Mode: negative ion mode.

Spectrum(title=1, z="1-", pepmass=247.1185, mz=np.array([87.0088, 105.0193, 113.0972, 159.1026, 247.1177]), int=np.array([27, 66, 18, 100, 8]), ann=["C3H3O3-", "C3H5O4-", "C7H13O-", "C8H15O3- loss of C3H4O3", "precursor"])
Result: Ion formula C11H19O6-; adduct and structure open. (p = 0.99). CE 27.5.

Spectrum(title=2, z="1-", pepmass=247.1338, mz=np.array([59.0138, 71.0138, 73.0295, 85.0659, 93.0346, 106.0425, 113.0609, 125.0605, 157.0658, 159.0815, 161.0612, 173.0969, 191.1077, 203.1077, 215.1077, 247.1337]), int=np.array([5, 3, 9, 96, 5, 17, 11, 4, 29, 100, 3, 5, 13, 5, 14, 24]), ann=["C2H3O2-", "", "C3H5O2-", "C5H9O-", "C6H5O-", "C7H6O-•", "C6H9O2-", "", "C11H9O- loss of C4H10O2", "C11H11O- loss of C4H8O2", "", "C12H13O- loss of C3H6O2", "C12H15O2- loss of C3H4O", "C13H15O2- loss of C2H4O", "C14H15O2- loss of CH4O", "precursor"])
Result: Ion formula C15H19O3-; adduct and structure open. (p = 1.00). CE 27.5.

Spectrum(title=3, z="1-", pepmass=249.0768, mz=np.array([67.0189, 93.0344, 99.0452, 106.0424, 129.0710, 146.0736, 173.0609, 205.0869, 206.0901, 249.0769]), int=np.array([4, 4, 5, 19, 4, 3, 15, 100, 4, 28]), ann=["C4H3O-", "C6H5O-", "C5H7O2-", "C7H6O-•", "", "", "C11H9O2- loss of C2H4O3", "C12H13O3- loss of CO2", "", "precursor"])
Result: Likely formula C13H14O5 ([M-H]-, ion C13H13O5-). (p = 1.00). CE 27.5.
Ranked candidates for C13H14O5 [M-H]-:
- Rhizopycnis acid A, COc1ccc(C(=O)O)cc1CC=C(C)C(=O)O 17%
- COC(=O)C1(Cc2ccc(O)cc2)CC1C(=O)O 3%
- 4-[5-(carboxymethyl)-2-methoxyphenyl]but-3-enoic acid, COc1ccc(CC(=O)O)cc1C=CCC(=O)O 3%
- other 77%

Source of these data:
Species named by the depositors: Stemona japonica
Instrument: Q Exactive
Data set: Reference metabolome of Stemona japonica, several tissues, redundant spectra removed
